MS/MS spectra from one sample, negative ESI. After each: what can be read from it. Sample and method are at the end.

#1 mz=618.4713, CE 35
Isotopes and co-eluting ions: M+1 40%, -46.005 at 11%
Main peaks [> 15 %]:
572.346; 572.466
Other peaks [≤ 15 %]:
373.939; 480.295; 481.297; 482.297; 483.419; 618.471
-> Ion formula C37H64NO6-; adduct and structure open. Class: Prenol lipids. It comes off at 7.0 min.
Assigned peaks: 618.471: C37H64NO6- precursor; 572.466: C36H62NO4-; 483.419: C33H55O2-

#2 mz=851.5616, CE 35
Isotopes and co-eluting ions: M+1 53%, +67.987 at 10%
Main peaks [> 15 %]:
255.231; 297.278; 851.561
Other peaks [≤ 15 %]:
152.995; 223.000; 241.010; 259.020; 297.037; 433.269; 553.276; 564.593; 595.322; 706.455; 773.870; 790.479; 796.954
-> Level 3: PI 16:0_19:0 | C44H85O13P | [M-H]-. It comes off at 7.0 min.
Assigned peaks: 851.561: C44H84O13P- precursor; 595.322: C28H52O11P-; 297.278: C19H37O2-; 255.231: C16H31O2-; 241.010: C6H10O8P-; 223.000: C6H8O7P-; 152.995: C3H6O5P-

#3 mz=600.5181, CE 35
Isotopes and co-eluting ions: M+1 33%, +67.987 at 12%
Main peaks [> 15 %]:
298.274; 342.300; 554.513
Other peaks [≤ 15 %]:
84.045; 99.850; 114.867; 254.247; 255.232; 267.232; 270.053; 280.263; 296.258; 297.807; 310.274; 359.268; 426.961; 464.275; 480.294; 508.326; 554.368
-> Ion formula C35H70NO6-; adduct and structure open. Class: Sphingolipids. It comes off at 7.2 min.
Assigned peaks: 554.513: C34H68NO4-; 342.300: C20H40NO3-; 310.274: C19H36NO2-; 298.274: C18H36NO2-; 296.258: C18H34NO2-; 280.263: C18H34NO-; 267.232: C17H31O2-; 255.232: C16H31O2-

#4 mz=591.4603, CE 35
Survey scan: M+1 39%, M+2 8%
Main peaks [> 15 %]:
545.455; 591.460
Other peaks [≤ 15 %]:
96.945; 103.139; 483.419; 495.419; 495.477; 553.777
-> Ion formula C36H63O6-; adduct and structure open. Class: Prenol lipids. It comes off at 7.2 min.
Assigned peaks: 591.460: C36H63O6- precursor; 545.455: C35H61O4-; 495.419: C34H55O2-; 483.419: C33H55O2-

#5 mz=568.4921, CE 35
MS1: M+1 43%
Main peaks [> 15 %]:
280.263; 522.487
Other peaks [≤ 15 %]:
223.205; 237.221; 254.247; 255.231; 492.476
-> Ion formula C34H66NO5-; adduct and structure open. Class: Sphingolipids. It comes off at 7.3 min.
Assigned peaks: 522.487: C33H64NO3-; 492.476: C32H62NO2-; 280.263: C18H34NO-; 255.231: C16H31O2-; 254.247: C16H32NO-; 237.221: C16H29O-; 223.205: C15H27O-

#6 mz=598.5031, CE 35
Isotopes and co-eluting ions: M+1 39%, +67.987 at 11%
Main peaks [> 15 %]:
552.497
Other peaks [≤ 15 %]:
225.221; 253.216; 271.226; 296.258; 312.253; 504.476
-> Ion formula C35H68NO6-; adduct and structure open. Class: Sphingolipids. It comes off at 7.3 min.
Assigned peaks: 552.497: C34H66NO4-; 504.476: C33H62NO2-; 296.258: C18H34NO2-; 225.221: C15H29O-

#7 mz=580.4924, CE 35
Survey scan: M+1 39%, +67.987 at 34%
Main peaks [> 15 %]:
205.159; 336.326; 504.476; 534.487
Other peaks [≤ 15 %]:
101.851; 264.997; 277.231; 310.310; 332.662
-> Ion formula C35H66NO5-; adduct and structure open. Class: Fatty Acyls. It comes off at 7.4 min.
Assigned peaks: 534.487: C34H64NO3-; 504.476: C33H62NO2-; 336.326: C22H42NO-; 310.310: C20H40NO-; 205.159: C14H21O-

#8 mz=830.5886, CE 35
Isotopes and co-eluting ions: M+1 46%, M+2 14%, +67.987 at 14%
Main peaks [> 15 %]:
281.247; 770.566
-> Fragments are those of a phosphatidylcholine. Mass fits PC 18:1_18:1, C44H84NO8P, as [M+HCOO]-. It comes off at 7.4 min.
Assigned peaks: 770.566: C43H81NO8P-; 281.247: C18H33O2-

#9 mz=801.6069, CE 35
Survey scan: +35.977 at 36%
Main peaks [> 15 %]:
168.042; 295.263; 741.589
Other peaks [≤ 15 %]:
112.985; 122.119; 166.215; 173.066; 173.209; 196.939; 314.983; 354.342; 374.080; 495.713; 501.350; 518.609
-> SM 38:2;O2, C43H85N2O6P, [M+HCOO]-; sphingomyelin by its class-specific fragments. It comes off at 7.5 min.
Assigned peaks: 741.589: C42H82N2O6P-; 295.263: C19H35O2-; 168.042: C4H11NO4P-

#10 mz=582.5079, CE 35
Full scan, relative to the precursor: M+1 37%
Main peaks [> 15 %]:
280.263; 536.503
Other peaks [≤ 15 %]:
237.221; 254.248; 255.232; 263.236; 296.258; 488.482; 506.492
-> Ion formula C35H68NO5-; adduct and structure open. Class: Sphingolipids. It comes off at 7.7 min.
Assigned peaks: 536.503: C34H66NO3-; 506.492: C33H64NO2-; 280.263: C18H34NO-; 254.248: C16H32NO-; 237.221: C16H29O-

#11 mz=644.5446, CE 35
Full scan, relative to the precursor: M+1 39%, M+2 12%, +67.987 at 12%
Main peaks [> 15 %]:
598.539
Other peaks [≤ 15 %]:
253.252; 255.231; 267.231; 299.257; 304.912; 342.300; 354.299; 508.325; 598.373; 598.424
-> Ion formula C37H74NO7-; adduct and structure open. Class: Sphingolipids. It comes off at 7.8 min.
Assigned peaks: 598.539: C36H72NO5-; 354.299: C21H40NO3-; 342.300: C20H40NO3-; 299.257: C18H35O3-; 253.252: C17H33O-

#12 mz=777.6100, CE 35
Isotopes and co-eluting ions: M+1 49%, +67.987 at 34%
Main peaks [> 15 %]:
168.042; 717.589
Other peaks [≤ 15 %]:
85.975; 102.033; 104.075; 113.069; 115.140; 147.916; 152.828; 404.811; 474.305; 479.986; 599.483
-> Level 3: SM 36:0;O2 | C41H85N2O6P | [M+HCOO]-. It comes off at 7.8 min.
Assigned peaks: 717.589: C40H82N2O6P-; 168.042: C4H11NO4P-

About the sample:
Organism or sample type: Homo sapiens
Mass spectrometer: Obitrap ID-X Tribrid
Sample: time: 219 days post-mortem; method: HILIC, negative ESI, metabolomics; material: tibial bone; decomposition stage: Skeletonised; clinical group: deceased body donor
Study: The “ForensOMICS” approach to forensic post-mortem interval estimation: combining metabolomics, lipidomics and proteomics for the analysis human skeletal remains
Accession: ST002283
